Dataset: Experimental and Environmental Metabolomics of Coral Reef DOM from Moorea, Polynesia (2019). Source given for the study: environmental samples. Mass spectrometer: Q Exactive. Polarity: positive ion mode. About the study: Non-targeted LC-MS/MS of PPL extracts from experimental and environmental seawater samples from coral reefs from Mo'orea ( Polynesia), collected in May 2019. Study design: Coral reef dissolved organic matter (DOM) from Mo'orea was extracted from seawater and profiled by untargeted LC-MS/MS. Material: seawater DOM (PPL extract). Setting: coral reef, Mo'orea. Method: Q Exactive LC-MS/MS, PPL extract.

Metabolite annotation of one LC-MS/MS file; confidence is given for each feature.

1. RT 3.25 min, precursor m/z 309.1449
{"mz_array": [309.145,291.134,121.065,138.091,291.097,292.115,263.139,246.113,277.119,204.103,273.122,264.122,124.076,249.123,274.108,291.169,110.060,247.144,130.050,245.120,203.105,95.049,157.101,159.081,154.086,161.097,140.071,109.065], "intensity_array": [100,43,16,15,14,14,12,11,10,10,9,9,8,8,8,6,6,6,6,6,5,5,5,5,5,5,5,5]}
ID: Likely formula C15H20N2O5 ([M+H]+, ion C15H21N2O5+).
Possible structures for C15H20N2O5 [M+H]+ (probability): CC(=O)NC(CCC(=O)O)C(=O)NCCc1ccc(O)cc1 8% | CC(=O)NC(CCC(=O)NCCc1ccc(O)cc1)C(=O)O (in silico) 7% | something else 85%
Assigned peaks: m/z 95.049 C6H7O+ | m/z 109.065 C7H9O+ | m/z 110.060 C6H8NO+ | m/z 121.065 C8H9O+ | m/z 124.076 C7H10NO+ | m/z 130.050 C5H8NO3+ | m/z 138.091 C8H12NO+ | m/z 140.071 C7H10NO2+ | m/z 154.086 C8H12NO2+ | m/z 157.101 C12H13+ | m/z 159.081 C11H11O+ | m/z 161.097 C11H13O+ | m/z 204.103 C12H14NO2+ | m/z 246.113 C14H16NO3+ (loss of CH5NO2) | m/z 247.144 C14H19N2O2+ (loss of CH2O3) | m/z 249.123 C13H17N2O3+ (loss of C2H4O2) | m/z 263.139 C14H19N2O3+ (loss of CH2O2) | m/z 274.108 C15H16NO4+ (loss of H2O + NH3) | m/z 277.119 C14H17N2O4+ (loss of CH4O) | m/z 291.134 C15H19N2O4+ (loss of H2O) | m/z 309.145 precursor

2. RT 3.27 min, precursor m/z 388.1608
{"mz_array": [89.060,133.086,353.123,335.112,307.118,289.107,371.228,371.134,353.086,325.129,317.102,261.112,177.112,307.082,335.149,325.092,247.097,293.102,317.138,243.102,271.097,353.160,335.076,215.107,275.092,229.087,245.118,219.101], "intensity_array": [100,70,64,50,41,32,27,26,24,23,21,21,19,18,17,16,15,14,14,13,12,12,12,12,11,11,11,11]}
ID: Likely formula C17H22O9 ([M+NH4]+, ion C17H26NO9+).
Assigned peaks: m/z 89.060 C4H9O2+ | m/z 133.086 C6H13O3+ | m/z 177.112 C8H17O4+ | m/z 215.107 C14H15O2+ | m/z 219.101 C13H15O3+ | m/z 229.087 C14H13O3+ | m/z 243.102 C15H15O3+ | m/z 245.118 C15H17O3+ | m/z 247.097 C14H15O4+ | m/z 261.112 C15H17O4+ | m/z 271.097 C16H15O4+ | m/z 275.092 C15H15O5+ | m/z 289.107 C16H17O5+ (loss of CH9NO4) | m/z 293.102 C15H17O6+ (loss of C2H9NO3) | m/z 307.082 C15H15O7+ (loss of C2H11NO2) | m/z 307.118 C16H19O6+ (loss of CH7NO3) | m/z 317.102 C17H17O6+ (loss of H9NO3) | m/z 325.092 C15H17O8+ (loss of C2H9NO) | m/z 325.129 C16H21O7+ (loss of CH5NO2) | m/z 335.112 C17H19O7+ (loss of 2 H2O + NH3) | m/z 353.123 C17H21O8+ (loss of H2O + NH3) | m/z 371.134 C17H23O9+ (loss of NH3)

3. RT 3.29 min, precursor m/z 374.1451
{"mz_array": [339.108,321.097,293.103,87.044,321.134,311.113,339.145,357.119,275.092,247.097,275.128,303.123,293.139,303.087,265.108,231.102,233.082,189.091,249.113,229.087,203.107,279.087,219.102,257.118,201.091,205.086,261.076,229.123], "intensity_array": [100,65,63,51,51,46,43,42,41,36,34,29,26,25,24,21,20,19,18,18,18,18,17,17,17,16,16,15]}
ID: Likely formula C16H20O9 ([M+NH4]+, ion C16H24NO9+).
Assigned peaks: m/z 87.044 C4H7O2+ | m/z 189.091 C12H13O2+ | m/z 201.091 C13H13O2+ | m/z 203.107 C13H15O2+ | m/z 205.086 C12H13O3+ | m/z 219.102 C13H15O3+ | m/z 229.087 C14H13O3+ | m/z 229.123 C15H17O2+ | m/z 231.102 C14H15O3+ | m/z 233.082 C13H13O4+ | m/z 247.097 C14H15O4+ | m/z 249.113 C14H17O4+ | m/z 261.076 C14H13O5+ | m/z 265.108 C14H17O5+ | m/z 275.092 C15H15O5+ (loss of CH9NO4) | m/z 279.087 C14H15O6+ (loss of C2H9NO3) | m/z 293.103 C15H17O6+ (loss of CH7NO3) | m/z 303.087 C16H15O6+ (loss of H9NO3) | m/z 311.113 C15H19O7+ (loss of CH5NO2) | m/z 321.097 C16H17O7+ (loss of 2 H2O + NH3) | m/z 339.108 C16H19O8+ (loss of H2O + NH3) | m/z 357.119 C16H21O9+ (loss of NH3)

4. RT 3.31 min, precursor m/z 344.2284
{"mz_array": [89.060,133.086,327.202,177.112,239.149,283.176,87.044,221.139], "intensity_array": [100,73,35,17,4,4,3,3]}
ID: heptaethylene glycol, OCCOCCOCCOCCOCCOCCOCCO; C14H30O8, [M+NH4]+. No standard was run.
Possible structures for C14H30O8 [M+NH4]+ (probability): heptaethylene glycol, OCCOCCOCCOCCOCCOCCOCCO 96% | something else 4%
Assigned peaks: m/z 89.060 C4H9O2+ from *CCOCCO | m/z 133.086 C6H13O3+ from *CCOCCOCCO | m/z 177.112 C8H17O4+ from *CCOCCOCCOCCO | m/z 327.202 C14H31O8+ (loss of NH3)

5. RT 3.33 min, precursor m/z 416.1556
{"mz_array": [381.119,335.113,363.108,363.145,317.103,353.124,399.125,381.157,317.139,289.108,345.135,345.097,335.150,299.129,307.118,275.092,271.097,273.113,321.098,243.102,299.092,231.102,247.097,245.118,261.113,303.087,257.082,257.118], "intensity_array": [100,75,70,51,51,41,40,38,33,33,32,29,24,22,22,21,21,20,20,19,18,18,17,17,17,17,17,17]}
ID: Likely formula C18H22O10 ([M+NH4]+, ion C18H26NO10+).
Assigned peaks: m/z 231.102 C14H15O3+ | m/z 243.102 C15H15O3+ | m/z 245.118 C15H17O3+ | m/z 247.097 C14H15O4+ | m/z 257.082 C15H13O4+ | m/z 257.118 C16H17O3+ | m/z 261.113 C15H17O4+ | m/z 271.097 C16H15O4+ | m/z 273.113 C16H17O4+ | m/z 275.092 C15H15O5+ | m/z 289.108 C16H17O5+ | m/z 299.092 C17H15O5+ | m/z 303.087 C16H15O6+ | m/z 307.118 C16H19O6+ | m/z 317.103 C17H17O6+ (loss of CH9NO4) | m/z 321.098 C16H17O7+ (loss of C2H9NO3) | m/z 335.113 C17H19O7+ (loss of CH7NO3) | m/z 345.097 C18H17O7+ (loss of H9NO3) | m/z 353.124 C17H21O8+ (loss of CH5NO2) | m/z 363.108 C18H19O8+ (loss of 2 H2O + NH3) | m/z 381.119 C18H21O9+ (loss of H2O + NH3)
